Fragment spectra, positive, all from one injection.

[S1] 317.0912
271.085 = 1000 (C18H11N2O+ loss of CH2O2)
289.096 = 558 (C18H13N2O2+ loss of CO)
243.091 = 439 (C17H11N2+ loss of C2H2O3)
272.089 = 230
290.099 = 217
168.064 = 118
242.082 = 83
244.091 = 66
253.075 = 66
269.186 = 65
317.091 = 63 (C19H13N2O3+ (precursor))
217.083 = 53
299.081 = 49 (C19H11N2O2+ loss of H2O)
254.079 = 37
119.093 = 37
216.079 = 36
83.050 = 36
105.032 = 36
111.120 = 36
160.028 = 35
234.126 = 35
147.116 = 35
255.268 = 35
96.083 = 34
173.021 = 34
97.967 = 34
244.043 = 33
273.094 = 33
Interpretation: Likely formula C19H12N2O3 ([M+H]+, ion C19H13N2O3+). Retention time: 5.8 min.
Chance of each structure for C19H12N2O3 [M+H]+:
1-benzoyl-9H-pyrido[3,4-b]indole-3-carboxylic acid, O=C(O)c1cc2c([nH]c3ccccc32)c(C(=O)c2ccccc2)n1 16%
not listed 84%

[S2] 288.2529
224.237 = 1000 (C15H30N+ loss of CH2O2 + H2O)
225.240 = 257
270.242 = 113 (C16H32NO2+ loss of H2O)
95.085 = 108 (C7H11+ loss of C9H23NO3)
109.100 = 70 (C8H13+ loss of C8H21NO3)
271.244 = 32
79.053 = 25
226.243 = 22
Interpretation: Likely formula C16H33NO3 ([M+H]+, ion C16H34NO3+). Retention time: 5.3 min.
Chance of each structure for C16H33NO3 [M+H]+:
CCCCCCCCCCCCCC(O)C(N)C(=O)O (in silico) 8%
NC(CCCCCCCCCCCCCCO)C(=O)O (in silico) 5%
not listed 87%

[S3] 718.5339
577.518 = 1000 (C37H69O4+ loss of C2H8NO4P)
578.518 = 465
579.518 = 266 (C33H72O5P+ loss of C6H5NO3)
575.504 = 232 (C37H67O4+ loss of C2H10NO4P)
576.500 = 187 (C36H66NO4+ loss of C3H11O4P)
137.129 = 162
109.103 = 153 (C8H13+)
197.123 = 120
165.159 = 111
83.087 = 104 (C6H11+)
454.276 = 99
121.101 = 97 (C9H13+)
243.854 = 97
308.292 = 97 (C20H38NO+)
135.115 = 89 (C10H15+)
182.032 = 89
84.085 = 84
343.215 = 83
192.192 = 82
85.100 = 80 (C6H13+)
110.104 = 80
263.191 = 80
236.028 = 77
95.096 = 76
570.345 = 76
281.263 = 75
337.188 = 75
96.091 = 73
Interpretation: PE 34:1, C39H76NO8P, [M+H]+; phosphatidylethanolamine by its class-specific fragments. Retention time: 7.8 min.

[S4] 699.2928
361.142 = 1000
362.146 = 207
345.212 = 181
339.157 = 178
349.197 = 169
227.106 = 139 (C11H11N6+)
340.168 = 135
291.159 = 104
362.224 = 98
86.997 = 94
527.932 = 93
358.164 = 92
442.796 = 92
647.248 = 85
384.239 = 83
346.234 = 81
636.787 = 80
86.099 = 78
230.113 = 77
245.121 = 77
565.262 = 77
229.159 = 76
548.075 = 76
207.060 = 75
222.104 = 75 (C14H12N3+)
243.032 = 75
374.464 = 75
267.917 = 74
Interpretation: Likely formula C22H18N4 ([2M+Na]+, ion C44H36N8Na+). Class: Indoles and derivatives. This ion alone may not settle the call. Retention time: 5.7 min.

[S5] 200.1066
109.052 = 1000
200.106 = 323 (C13H14NO+ (precursor))
108.043 = 247 (C6H6NO+ loss of C7H8)
106.065 = 209 (C7H8N+ loss of C6H6O)
185.086 = 136
107.073 = 136
198.090 = 113
110.055 = 103
155.066 = 94
155.084 = 86 (C12H11+ loss of CH3NO)
167.071 = 85
77.040 = 69 (C6H5+ loss of C7H9NO)
80.053 = 65
170.059 = 65 (C11H8NO+ loss of C2H6)
182.089 = 63
96.044 = 61 (C5H6NO+ loss of C8H8)
112.092 = 60
115.062 = 60
108.074 = 57
186.089 = 55
156.100 = 53
96.935 = 52
105.053 = 52
165.072 = 52 (C13H9+ loss of H2O + NH3)
102.961 = 50
105.069 = 49 (C8H9+ loss of C5H5NO)
128.047 = 49
128.065 = 49
Interpretation: Likely formula C13H13NO ([M+H]+, ion C13H14NO+). Class: Benzene and substituted derivatives. Retention time: 5.3 min.

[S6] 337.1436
337.144 = 1000 (C22H17N4+ (precursor))
220.087 = 437 (C14H10N3+ loss of C8H7N)
193.076 = 317 (C13H9N2+ loss of C9H8N2)
221.093 = 189
181.076 = 188 (C12H9N2+ loss of C10H8N2)
169.077 = 131 (C11H9N2+ loss of C11H8N2)
208.086 = 126 (C13H10N3+ loss of C9H7N)
130.064 = 112 (C9H8N+)
194.079 = 87
310.132 = 79 (C21H16N3+ loss of HCN)
325.127 = 78
154.065 = 74 (C11H8N+ loss of C11H9N3)
110.071 = 66 (C5H8N3+)
320.116 = 65 (C22H14N3+ loss of NH3)
335.127 = 54
258.050 = 51
230.055 = 51
199.086 = 49
142.065 = 44 (C10H8N+ loss of C12H9N3)
157.075 = 40 (C10H9N2+ loss of C12H8N2)
170.083 = 39
283.123 = 37 (C20H15N2+ loss of C2H2N2)
129.102 = 36
207.079 = 35
212.044 = 32
293.104 = 32 (C21H13N2+ loss of CH4N2)
309.121 = 31
206.072 = 31 (C13H8N3+ loss of C9H9N)
Interpretation: Likely formula C22H16N4 ([M+H]+, ion C22H17N4+). Retention time: 4.9 min.

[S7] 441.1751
280.143 = 1000 (C17H18N3O+ loss of C5H7NO5)
266.128 = 706 (C16H16N3O+ loss of C6H9NO5)
296.102 = 504 (C16H14N3O3+ loss of C6H11NO3)
213.066 = 394 (C12H9N2O2+)
185.071 = 360 (C11H9N2O+)
167.061 = 204 (C11H7N2+)
212.081 = 186 (C12H10N3O+)
267.129 = 179
281.146 = 169
195.057 = 146 (C12H7N2O+)
186.074 = 105
324.097 = 91 (C17H14N3O4+ loss of C5H11NO2)
144.045 = 85 (C9H6NO+)
308.135 = 84
171.099 = 83
229.160 = 82 (C16H21O+)
262.130 = 82
223.101 = 81 (C6H15N4O5+)
259.147 = 81
129.104 = 80 (C6H13N2O+)
421.207 = 78
140.050 = 78 (C10H6N+)
245.118 = 76 (C15H17O3+ loss of C7H8N4O3)
297.104 = 75
233.124 = 73 (C8H17N4O4+)
248.122 = 71 (C9H18N3O5+ loss of C13H7NO)
309.134 = 70 (C17H17N4O2+ loss of C5H8O4)
178.130 = 70
Interpretation: Likely formula C22H24N4O6 ([M+H]+, ion C22H25N4O6+). Class: Carboxylic acids and derivatives. Retention time: 5.1 min.

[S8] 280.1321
130.066 = 1000 (C9H8N+ loss of C9H10O2)
118.066 = 107 (C8H8N+ loss of C10H10O2)
131.067 = 102
160.077 = 93 (C10H10NO+ loss of C8H8O)
103.054 = 81 (C8H7+ loss of C10H11NO2)
233.199 = 36
149.021 = 34
128.049 = 30
117.065 = 28
161.079 = 25
91.052 = 25
232.110 = 23
107.088 = 22
Interpretation: Level 4: C18H17NO2 | [M+H]+. Retention time: 5.3 min.

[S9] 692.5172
551.500 = 1000 (C35H67O4+ loss of C2H8NO4P)
552.503 = 448
239.236 = 165 (C16H31O+)
313.269 = 120
95.088 = 113
553.508 = 111
299.257 = 105 (C18H35O3+)
549.490 = 62 (C35H65O4+ loss of C2H10NO4P)
314.276 = 57
282.277 = 52 (C18H36NO+)
97.100 = 51 (C7H13+)
109.101 = 48 (C8H13+)
221.228 = 44 (C16H29+)
240.242 = 44
353.268 = 43 (C21H37O4+)
679.450 = 43
137.132 = 42 (C10H17+)
555.780 = 42
331.208 = 41
390.250 = 41
123.117 = 40 (C9H15+)
111.118 = 40
225.222 = 37
550.493 = 36
151.145 = 35
332.253 = 35
233.175 = 35
268.263 = 35
Interpretation: Ion formula C37H75NO8P+; adduct and structure open. Class: Glycerophospholipids. Retention time: 9.0 min.

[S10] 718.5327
577.516 = 1000 (C37H69O4+ loss of C2H8NO4P)
578.520 = 433
265.249 = 126
579.521 = 105
239.235 = 88 (C16H31O+)
109.101 = 69 (C8H13+)
308.289 = 63
95.087 = 45 (C7H11+)
107.083 = 45
135.116 = 44 (C10H15+)
313.274 = 43 (C19H37O3+)
577.609 = 41
111.119 = 39
247.239 = 39
123.115 = 36
240.238 = 36
151.148 = 34
97.103 = 32
447.332 = 32
195.007 = 29
165.161 = 29
221.088 = 28
81.074 = 28
576.326 = 28
294.276 = 27
716.494 = 27
90.978 = 26
93.070 = 26
Interpretation: Ion formula C39H77NO8P+; adduct and structure open. Retention time: 10.2 min.

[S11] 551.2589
280.143 = 1000
308.139 = 339
281.147 = 214
244.129 = 146 (C10H18N3O4+)
147.075 = 70
213.066 = 57 (C12H9N2O2+)
309.142 = 45
185.071 = 45 (C11H9N2O+)
195.056 = 27
167.060 = 25
282.148 = 25
224.083 = 23
130.051 = 22
Interpretation: Likely formula C28H34N6O6 ([M+H]+, ion C28H35N6O6+). Class: Carboxylic acids and derivatives. Retention time: 5.1 min.

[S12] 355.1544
337.143 = 1000 (C22H17N4+ loss of H2O)
209.094 = 355
220.087 = 337 (C14H10N3+ loss of C8H9NO)
355.154 = 330 (C22H19N4O+ (precursor))
210.102 = 320 (C13H12N3+ loss of C9H7NO)
193.076 = 319 (C13H9N2+ loss of C9H10N2O)
169.076 = 245 (C11H9N2+ loss of C11H10N2O)
338.146 = 225
238.098 = 186 (C14H12N3O+ loss of C8H7N)
130.065 = 151 (C9H8N+)
223.110 = 145
117.058 = 132
183.092 = 108 (C12H11N2+ loss of C10H8N2O)
222.101 = 102 (C14H12N3+ loss of C8H7NO)
310.134 = 92 (C21H16N3+ loss of CH3NO)
208.087 = 91 (C13H10N3+ loss of C9H9NO)
221.093 = 89
144.044 = 84 (C9H6NO+)
327.159 = 74 (C21H19N4+ loss of CO)
181.076 = 64 (C12H9N2+ loss of C10H10N2O)
132.045 = 59 (C8H6NO+)
155.064 = 53
336.137 = 51
118.064 = 45
195.091 = 40
142.066 = 39
154.065 = 37
182.085 = 36
Interpretation: Likely formula C22H18N4O ([M+H]+, ion C22H19N4O+). Retention time: 5.0 min.

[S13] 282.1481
130.065 = 1000 (C9H8N+ loss of C9H12O2)
131.069 = 107
129.069 = 101 (C10H9+ loss of C8H11NO2)
144.081 = 96 (C10H10N+ loss of C8H10O2)
105.070 = 81 (C8H9+ loss of C10H11NO2)
103.054 = 67 (C8H7+ loss of C10H13NO2)
246.128 = 54 (C18H16N+ loss of 2 H2O)
132.078 = 47
128.059 = 38
168.080 = 34
118.066 = 30
143.072 = 26
91.054 = 25
Interpretation: Likely formula C18H19NO2 ([M+H]+, ion C18H20NO2+). Class: Indoles and derivatives. Retention time: 5.0 min.
Chance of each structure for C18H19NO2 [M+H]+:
1-(1H-indol-3-yl)-4-phenylbutane-2,3-diol, OC(Cc1ccccc1)C(O)Cc1c[nH]c2ccccc12 (in silico) 19%
not listed 81%

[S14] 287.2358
287.236 = 1000 (C20H31O+ (precursor))
109.101 = 316 (C8H13+ loss of C12H18O)
105.070 = 296 (C8H9+ loss of C12H22O)
143.086 = 284 (C11H11+ loss of C9H20O)
119.085 = 260 (C9H11+ loss of C11H20O)
133.101 = 250 (C10H13+ loss of C10H18O)
161.134 = 246 (C12H17+ loss of C8H14O)
145.102 = 234 (C11H13+ loss of C9H18O)
245.189 = 227 (C17H25O+ loss of C3H6)
123.079 = 220 (C8H11O+ loss of C12H20)
269.227 = 211 (C20H29+ loss of H2O)
179.144 = 207 (C12H19O+ loss of C8H12)
285.217 = 206
189.124 = 200
121.101 = 197 (C9H13+ loss of C11H18O)
187.147 = 188 (C14H19+ loss of C6H12O)
177.127 = 181 (C12H17O+ loss of C8H14)
163.111 = 171 (C11H15O+ loss of C9H16)
135.080 = 169 (C9H11O+ loss of C11H20)
173.131 = 169 (C13H17+ loss of C7H14O)
231.173 = 169 (C16H23O+ loss of C4H8)
107.085 = 164 (C8H11+ loss of C12H20O)
135.119 = 160
161.096 = 156 (C11H13O+ loss of C9H18)
270.227 = 151
91.053 = 145 (C7H7+ loss of C13H24O)
160.123 = 145
245.221 = 144
Interpretation: Ion formula C20H31O+; adduct and structure open. Retention time: 8.3 min.

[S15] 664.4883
523.468 = 1000
524.472 = 440
622.023 = 415
525.466 = 214
268.260 = 183
299.256 = 144 (C18H35O3+)
109.102 = 111 (C8H13+)
97.101 = 109 (C7H13+)
95.087 = 103 (C7H11+)
89.064 = 79
81.067 = 78
85.100 = 78 (C6H13+)
264.279 = 72
83.085 = 69 (C6H11+)
111.121 = 69
231.118 = 67 (C18H15+)
365.060 = 67
293.231 = 65 (C15H33O5+)
523.555 = 65
311.288 = 63
137.130 = 62
165.160 = 62
352.258 = 62 (C17H39NO4P+)
353.199 = 62
123.116 = 61 (C9H15+)
317.322 = 61 (C23H41+)
495.263 = 61
282.263 = 60
Interpretation: Fragments are those of a phosphatidylethanolamine. Mass fits PE 30:0, C35H70NO8P, as [M+H]+. Retention time: 9.2 min.

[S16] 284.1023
167.060 = 1000 (C11H7N2+ loss of C4H7NO3)
185.071 = 763 (C11H9N2O+ loss of C4H5NO2)
130.065 = 233 (C9H8N+ loss of C6H6N2O3)
238.098 = 201 (C14H12N3O+ loss of CH2O2)
140.048 = 180 (C10H6N+ loss of C5H8N2O3)
213.066 = 173 (C12H9N2O2+ loss of C3H5NO)
168.063 = 139
186.073 = 98
173.105 = 95
195.055 = 80 (C12H7N2O+ loss of C3H7NO2)
144.081 = 61 (C10H10N+ loss of C5H4N2O3)
229.169 = 54
239.101 = 33
131.068 = 30
132.079 = 29
103.056 = 28
129.069 = 26
145.084 = 25
194.067 = 24
237.085 = 24
143.075 = 23
120.082 = 23
118.062 = 22
97.066 = 21
215.152 = 21
181.074 = 21
169.079 = 21
220.082 = 20
Interpretation: Likely formula C15H13N3O3 ([M+H]+, ion C15H14N3O3+). Class: Indoles and derivatives. Retention time: 4.9 min.
Chance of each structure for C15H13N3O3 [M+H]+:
2-(9H-pyrido[3,4-b]indole-3-carbonylamino)propanoic acid, CC(NC(=O)c1cc2c(cn1)[nH]c1ccccc12)C(=O)O 51%
CC(NC(=O)c1nccc2c1[nH]c1ccccc12)C(=O)O (in silico) 8%
not listed 41%

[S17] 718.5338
577.518 = 1000 (C37H69O4+ loss of C2H8NO4P)
578.521 = 393
575.499 = 115
95.086 = 108 (C7H11+)
239.236 = 97 (C16H31O+)
579.519 = 88
308.293 = 82 (C20H38NO+)
519.257 = 68
151.146 = 68
339.285 = 64
135.116 = 61 (C10H15+)
195.004 = 61 (C5H8O6P+)
109.102 = 59 (C8H13+)
137.132 = 59 (C10H17+)
265.251 = 58 (C18H33O+)
219.214 = 57
309.298 = 57
313.266 = 55
351.257 = 54
131.092 = 50
580.529 = 44
576.509 = 42 (C33H71NO4P+ loss of C6H6O4)
81.074 = 41
280.264 = 40 (C18H34NO+)
282.276 = 40
299.109 = 40
420.033 = 39
248.247 = 39
Interpretation: Level 3: PE 34:1 | C39H76NO8P | [M+H]+. Sum composition; the individual chains are not resolved. Retention time: 8.2 min.

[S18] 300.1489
183.092 = 1000 (C12H11N2+ loss of C8H7N)
300.149 = 790 (C20H18N3+ (precursor))
222.102 = 579 (C14H12N3+ loss of C6H6)
156.081 = 340 (C11H10N+ loss of C9H8N2)
195.091 = 302 (C13H11N2+ loss of C7H7N)
117.057 = 197
184.094 = 167
223.104 = 162
130.064 = 147 (C9H8N+ loss of C11H10N2)
208.087 = 145 (C13H10N3+ loss of C7H8)
157.084 = 127
182.084 = 117
154.063 = 115
128.061 = 111
207.076 = 108
181.078 = 105 (C12H9N2+ loss of C8H9N)
196.097 = 97
171.092 = 92 (C11H11N2+ loss of C9H7N)
143.073 = 76
129.069 = 74 (C10H9+ loss of C10H9N3)
169.079 = 73
155.070 = 72
205.078 = 64 (C14H9N2+ loss of C6H9N)
168.077 = 63
118.061 = 62
115.055 = 57 (C9H7+ loss of C11H11N3)
221.090 = 54
204.037 = 53
Interpretation: Likely formula C20H17N3 ([M+H]+, ion C20H18N3+). Retention time: 5.9 min.
Chance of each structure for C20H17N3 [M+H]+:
c1ccc(Cc2cnc(Cc3c[nH]c4ccccc34)cn2)cc1 (in silico) 22%
not listed 78%

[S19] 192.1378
119.049 = 1000 (C8H7O+ loss of C4H11N)
91.054 = 651 (C7H7+ loss of C5H11NO)
135.045 = 361
134.065 = 160
136.047 = 140
83.061 = 133
151.063 = 125
118.043 = 115
190.010 = 114
149.105 = 110
177.094 = 109
92.056 = 105
109.064 = 102 (C7H9O+ loss of C5H9N)
145.081 = 96
151.941 = 96
107.049 = 94 (C7H7O+ loss of C5H11N)
111.998 = 92
138.067 = 92
149.056 = 91
119.093 = 86
151.099 = 84
92.899 = 79
150.091 = 79 (C9H12NO+ loss of C3H6)
96.921 = 76
90.904 = 73
152.073 = 66
98.085 = 63
120.053 = 61
Interpretation: Ion formula C12H18NO+; adduct and structure open. Retention time: 6.4 min.

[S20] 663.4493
495.266 = 1000 (C30H40O4P+ loss of C12H24)
551.325 = 581 (C34H48O4P+ loss of C8H16)
439.205 = 423 (C26H32O4P+)
496.266 = 395
552.328 = 297
607.389 = 219 (C38H56O4P+ loss of C4H8)
383.139 = 153 (C22H24O4P+)
440.205 = 136
608.397 = 118
663.453 = 110 (C42H64O4P+ (precursor))
553.333 = 103
525.346 = 102
409.264 = 99
497.279 = 76 (C30H42O4P+ loss of C12H22)
387.242 = 61
429.270 = 60
117.093 = 60
573.007 = 58
408.250 = 57
505.337 = 57
495.327 = 54
624.319 = 54
215.145 = 53
661.452 = 53
603.404 = 52
99.080 = 51
311.194 = 49
437.276 = 48
Interpretation: [M+H]+ of C42H63O4P. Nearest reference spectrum Tris(2,4-di-tert-butylphenyl)phosphate, CC(C)(C)c1cc(C(C)(C)C)ccc1OP(=O)(Oc1ccc(C(C)(C)C)cc1C(C)(C)C)Oc1ccc(C(C)(C)C)cc1C(C)(C)C; the fit is partial, so an isomer is as likely. Class: Organic acids and derivatives > Organic phosphoric acids and derivatives. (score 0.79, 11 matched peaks). Retention time: 11.5 min.

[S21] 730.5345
589.519 = 1000 (C38H69O4+ loss of C2H8NO4P)
590.520 = 437
95.085 = 157 (C7H11+)
184.073 = 147 (C5H15NO4P+)
265.252 = 129 (C18H33O+)
294.277 = 120 (C19H36NO+)
163.150 = 115 (C12H19+)
83.084 = 108 (C6H11+)
591.522 = 83
149.132 = 81 (C11H17+)
121.100 = 73 (C9H13+)
564.513 = 66
557.449 = 60
589.428 = 58 (C32H62O7P+ loss of C8H15NO)
266.251 = 56 (C17H32NO+)
325.273 = 54 (C20H37O3+)
339.288 = 53 (C21H39O3+)
351.247 = 53
191.177 = 50
204.153 = 49
322.242 = 49
666.263 = 48
586.484 = 46 (C37H64NO4+ loss of C3H13O4P)
255.102 = 43
340.288 = 43 (C20H38NO3+)
377.259 = 43
671.440 = 43
153.181 = 42
Interpretation: Ion formula C40H77NO8P+; adduct and structure open. Class: Glycerophospholipids. Retention time: 8.3 min.

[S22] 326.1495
185.071 = 1000 (C11H9N2O+ loss of C7H11NO2)
167.061 = 971 (C11H7N2+ loss of C7H13NO3)
280.144 = 679 (C17H18N3O+ loss of CH2O2)
213.066 = 339 (C12H9N2O2+ loss of C6H11NO)
195.055 = 176 (C12H7N2O+ loss of C6H13NO2)
186.074 = 140
281.147 = 101
168.063 = 95
212.082 = 92 (C12H10N3O+ loss of C6H10O2)
262.134 = 86 (C17H16N3+ loss of CH2O2 + H2O)
326.148 = 49 (C18H20N3O3+ (precursor))
194.072 = 47 (C12H8N3+ loss of C6H12O3)
140.050 = 47 (C10H6N+ loss of C8H14N2O3)
214.069 = 43
224.081 = 33
181.076 = 23
263.134 = 23
196.059 = 22
Interpretation: Likely formula C18H19N3O3 ([M+H]+, ion C18H20N3O3+). Retention time: 6.0 min.
Chance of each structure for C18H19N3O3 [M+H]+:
CCC(C)C(NC(=O)c1cc2c(cn1)[nH]c1ccccc12)C(=O)O 12%
CCC(C)C(NC(=O)c1nccc2c1[nH]c1ccccc12)C(=O)O (in silico) 9%
CC(C)CC(NC(=O)c1cc2c(cn1)[nH]c1ccccc12)C(=O)O 5%
not listed 74%

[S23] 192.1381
119.050 = 1000 (C8H7O+ loss of C4H11N)
91.055 = 651 (C7H7+ loss of C5H11NO)
135.044 = 256
107.051 = 123
103.056 = 117 (C8H7+ loss of C4H11NO)
90.883 = 115
92.058 = 112
94.046 = 111
130.088 = 108
96.941 = 105
109.061 = 99
116.081 = 94
120.052 = 94
147.039 = 94
127.007 = 93
117.054 = 90
144.044 = 90
77.040 = 83 (C6H5+ loss of C6H13NO)
174.953 = 82
192.138 = 82 (C12H18NO+ (precursor))
107.088 = 80
121.075 = 80
136.052 = 80
135.093 = 79
69.906 = 77
123.970 = 77
150.089 = 74
118.069 = 71
Interpretation: Ion formula C12H18NO+; adduct and structure open. Retention time: 5.8 min.

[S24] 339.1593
222.102 = 1000 (C14H12N3+ loss of C8H7N)
195.092 = 234 (C13H11N2+ loss of C9H8N2)
339.158 = 222 (C22H19N4+ (precursor))
168.079 = 188 (C12H10N+ loss of C10H9N3)
223.103 = 177
110.072 = 95 (C5H8N3+)
154.065 = 66 (C11H8N+ loss of C11H11N3)
130.065 = 65 (C9H8N+)
221.094 = 63
169.076 = 53 (C11H9N2+ loss of C11H10N2)
205.073 = 50
207.079 = 48
193.075 = 47 (C13H9N2+ loss of C9H10N2)
167.072 = 46
194.085 = 43
182.082 = 42
244.165 = 37
224.113 = 33
181.077 = 32
120.081 = 31
117.059 = 30
132.078 = 29
186.034 = 28
111.073 = 25
225.911 = 25
139.120 = 24
337.144 = 24
85.084 = 23
Interpretation: Likely formula C22H18N4 ([M+H]+, ion C22H19N4+). Class: Indoles and derivatives. Retention time: 5.8 min.
Chance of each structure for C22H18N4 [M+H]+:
2,5-bis(3-indolylmethyl)pyrazine, c1ccc2c(Cc3cnc(Cc4c[nH]c5ccccc45)cn3)c[nH]c2c1 45%
not listed 55%

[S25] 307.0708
205.076 = 1000 (C14H9N2+ loss of C3H2O4)
261.065 = 664 (C16H9N2O2+ loss of CH2O2)
233.070 = 574 (C15H9N2O+ loss of C2H2O3)
279.074 = 562 (C16H11N2O3+ loss of CO)
262.071 = 186
155.063 = 142
206.079 = 136
188.118 = 82
289.059 = 74 (C17H9N2O3+ loss of H2O)
280.078 = 74
180.044 = 68
234.073 = 58
211.050 = 49 (C12H7N2O2+ loss of C5H4O2)
183.055 = 49 (C11H7N2O+ loss of C6H4O3)
261.144 = 47
140.073 = 46
86.099 = 44
238.066 = 42
290.068 = 42
300.199 = 41
91.056 = 40
113.984 = 39
201.165 = 39
95.084 = 38
227.181 = 38
71.883 = 38
160.121 = 38
110.073 = 37
Interpretation: Likely formula C17H10N2O4 ([M+H]+, ion C17H11N2O4+). Retention time: 5.2 min.
Chance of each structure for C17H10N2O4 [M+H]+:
O=C(O)c1cc2c([nH]c3ccccc32)c(C(=O)c2ccco2)n1 (in silico) 14%
O=Cc1ccc(-c2nc(C(=O)O)cc3c2[nH]c2ccccc23)o1 (in silico) 3%
not listed 83%

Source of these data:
Source given for the study: environmental samples
Acquired on: maXis
Preparation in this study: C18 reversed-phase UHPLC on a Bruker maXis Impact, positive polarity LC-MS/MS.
Material: bacterial isolate
Setting: cave
Project: Cave Bacteria Metabolic Profiling
